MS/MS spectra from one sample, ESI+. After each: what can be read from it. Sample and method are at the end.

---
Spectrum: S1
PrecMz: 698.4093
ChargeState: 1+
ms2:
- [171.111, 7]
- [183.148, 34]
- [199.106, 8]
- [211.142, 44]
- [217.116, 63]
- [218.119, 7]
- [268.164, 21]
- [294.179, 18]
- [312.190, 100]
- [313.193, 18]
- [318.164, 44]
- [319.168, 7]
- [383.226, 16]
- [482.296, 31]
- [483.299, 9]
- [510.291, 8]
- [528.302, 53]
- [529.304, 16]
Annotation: C32H56N7O10+; most likely C32H55N7O10 as [M+H]+. No structure assigned. Retention time: 3.6 min.

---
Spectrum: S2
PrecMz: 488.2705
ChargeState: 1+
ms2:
- [84.048, 30]
- [86.100, 50]
- [102.057, 31, "C4H8NO2+"]
- [157.060, 22, "C6H9N2O3+"]
- [166.049, 13]
- [181.059, 38]
- [183.111, 25]
- [199.070, 61]
- [200.138, 29, "C9H18N3O2+"]
- [209.054, 27]
- [216.096, 35]
- [226.080, 100]
- [227.067, 17, "C9H11N2O5+"]
- [244.091, 100]
- [245.093, 12]
- [245.184, 23, "C12H25N2O3+"]
- [294.143, 60]
- [295.145, 11]
Annotation: C21H38N5O8+; most likely C21H37N5O8 as [M+H]+. No structure assigned. Retention time: 3.8 min.
Chance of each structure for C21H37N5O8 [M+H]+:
CC(C)CC(NC(=O)C(CC(C)C)NC(=O)C(CC(N)=O)NC(=O)C(N)CCC(=O)O)C(=O)O (in silico): 0.06
CCC(C)C(NC(=O)C(CC(N)=O)NC(=O)C(N)CCC(=O)O)C(=O)NC(CC(C)C)C(=O)O (in silico): 0.05
CCC(C)C(NC(=O)C(CC(C)C)NC(=O)C(CC(N)=O)NC(=O)C(N)CCC(=O)O)C(=O)O (in silico): 0.03
none of these: 0.86

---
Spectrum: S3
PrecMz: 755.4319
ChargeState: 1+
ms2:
- [115.088, 10, "C5H11N2O+"]
- [198.122, 15]
- [226.117, 80]
- [227.120, 10]
- [355.160, 95]
- [356.163, 18]
- [357.173, 8]
- [426.234, 13]
- [454.229, 56]
- [455.232, 14]
- [525.266, 21]
- [568.300, 10]
- [585.324, 100]
- [586.327, 33]
- [596.341, 11]
- [624.335, 30]
- [625.339, 11]
- [755.431, 14, "precursor"]
Annotation: C34H59N8O11+; most likely C34H58N8O11 as [M+H]+. No structure assigned. Retention time: 4.1 min.

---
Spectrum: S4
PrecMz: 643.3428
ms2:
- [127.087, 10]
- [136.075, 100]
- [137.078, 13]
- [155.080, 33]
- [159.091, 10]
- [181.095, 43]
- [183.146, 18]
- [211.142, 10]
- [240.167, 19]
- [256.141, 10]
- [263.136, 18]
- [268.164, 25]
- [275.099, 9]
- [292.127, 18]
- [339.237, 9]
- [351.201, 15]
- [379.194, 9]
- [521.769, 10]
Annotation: No confident match or formula. Retention time: 4.3 min.

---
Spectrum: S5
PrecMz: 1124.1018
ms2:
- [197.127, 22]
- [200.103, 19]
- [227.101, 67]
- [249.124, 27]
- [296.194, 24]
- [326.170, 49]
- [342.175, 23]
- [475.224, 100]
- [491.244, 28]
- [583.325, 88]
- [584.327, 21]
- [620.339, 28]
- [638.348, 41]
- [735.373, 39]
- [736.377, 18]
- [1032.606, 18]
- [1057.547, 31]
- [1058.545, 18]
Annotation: No confident match or formula. Retention time: 5.3 min.

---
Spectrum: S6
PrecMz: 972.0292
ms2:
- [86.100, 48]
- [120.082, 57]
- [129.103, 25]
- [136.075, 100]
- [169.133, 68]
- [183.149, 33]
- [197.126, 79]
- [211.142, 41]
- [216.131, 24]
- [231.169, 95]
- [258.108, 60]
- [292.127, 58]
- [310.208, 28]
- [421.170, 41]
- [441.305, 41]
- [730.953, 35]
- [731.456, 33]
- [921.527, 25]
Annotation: No annotation. Retention time: 5.4 min.

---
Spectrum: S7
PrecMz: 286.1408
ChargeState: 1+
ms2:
- [112.078, 2]
- [115.055, 21, "C9H7+"]
- [116.059, 2]
- [135.044, 31, "C8H7O2+"]
- [136.047, 2]
- [143.048, 24, "C10H7O+"]
- [144.053, 3]
- [150.091, 1]
- [151.099, 4]
- [159.041, 5]
- [171.043, 20, "C11H7O2+"]
- [172.047, 3]
- [173.060, 6, "C11H9O2+"]
- [201.053, 100, "C12H9O3+"]
- [202.055, 8]
- [203.058, 1]
- [258.148, 2]
- [286.140, 10]
Annotation: Ion formula C17H20NO3+; adduct and structure open. Retention time: 6.2 min.

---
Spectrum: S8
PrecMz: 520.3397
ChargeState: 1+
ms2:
- [86.099, 3]
- [104.109, 22]
- [125.000, 6, "C2H6O4P+"]
- [166.064, 1]
- [184.072, 100, "C5H15NO4P+"]
- [185.075, 5]
- [258.109, 2]
- [337.272, 2]
- [502.331, 5, "C26H49NO6P+"]
- [503.321, 2]
- [520.337, 17, "precursor"]
Annotation: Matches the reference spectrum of LPC 18:2: C26H50NO7P, ion [M+H]+. The chain is known only by its carbons and double bonds. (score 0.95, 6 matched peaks). Retention time: 6.9 min.

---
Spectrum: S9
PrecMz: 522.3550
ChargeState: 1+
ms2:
- [86.099, 6]
- [104.109, 18]
- [125.003, 9]
- [135.003, 3]
- [184.072, 100, "C5H15NO4P+"]
- [185.075, 6]
- [339.290, 5, "C21H39O3+"]
- [504.343, 7, "C26H51NO6P+"]
- [522.352, 11, "precursor"]
Annotation: [M+H]+ of LPC 18:1, C26H52NO7P; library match, given at the level the spectrum supports. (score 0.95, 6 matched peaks). Retention time: 7.3 min.

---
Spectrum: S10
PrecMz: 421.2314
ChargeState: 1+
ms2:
- [141.087, 6, "C6H14NaO2+"]
- [146.982, 27, "C2H5NaO4P+"]
- [151.074, 5]
- [203.041, 15]
- [221.053, 21]
- [319.192, 7]
- [321.141, 56, "C12H27NaO6P+"]
- [322.147, 13]
- [419.182, 19]
- [421.231, 100, "precursor"]
Annotation: C18H39NaO7P+; most likely C18H39O7P as [M+Na]+. No structure assigned. Retention time: 7.4 min.
Chance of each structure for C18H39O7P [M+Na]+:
Tri(butoxyethyl)phosphate, CCCCOCCOP(=O)(OCCOCCCC)OCCOCCCC: 0.17
none of these: 0.83

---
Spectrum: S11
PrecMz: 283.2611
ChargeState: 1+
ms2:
- [69.075, 36]
- [79.058, 26]
- [81.074, 42]
- [83.090, 64]
- [93.073, 71]
- [95.088, 63]
- [97.066, 56, "C6H9O+"]
- [97.103, 56]
- [107.087, 100, "C8H11+"]
- [109.102, 43, "C8H13+"]
- [111.082, 22, "C7H11O+"]
- [121.102, 73, "C9H13+"]
- [125.097, 29, "C8H13O+"]
- [135.117, 83, "C10H15+"]
- [139.112, 27, "C9H15O+"]
- [149.131, 44, "C11H17+"]
- [163.146, 29]
- [247.242, 18, "C18H31+"]
Annotation: Ion formula C18H35O2+; adduct and structure open. Class: Fatty Acyls. Retention time: 7.8 min.

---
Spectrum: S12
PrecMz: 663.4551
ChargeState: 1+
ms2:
- [123.042, 6]
- [137.056, 5]
- [226.951, 7]
- [255.116, 5]
- [271.129, 5]
- [383.140, 9, "C22H24O4P+"]
- [439.205, 39, "C26H32O4P+"]
- [440.205, 6]
- [495.263, 100, "C30H40O4P+"]
- [496.271, 33]
- [497.293, 6]
- [551.328, 84, "C34H48O4P+"]
- [552.332, 20]
- [607.395, 36, "C38H56O4P+"]
- [608.392, 15]
- [609.389, 4]
- [661.375, 5]
- [661.493, 9]
Annotation: Neutral formula C42H63O4P ([M+H]+); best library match Tris(2,4-di-tert-butylphenyl)phosphate, SMILES CC(C)(C)c1ccc(OP(=O)(Oc2ccc(C(C)(C)C)cc2C(C)(C)C)Oc2ccc(C(C)(C)C)cc2C(C)(C)C)c(C(C)(C)C)c1. Isomers are not excluded. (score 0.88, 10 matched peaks). Retention time: 12.1 min.

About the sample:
Source given for the study: food metagenome
Acquired on: maXis
Extract: ethanol
Method: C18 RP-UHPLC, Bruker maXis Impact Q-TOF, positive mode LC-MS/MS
Material: food and beverage
Dataset: Global Foodomics dataset 3500
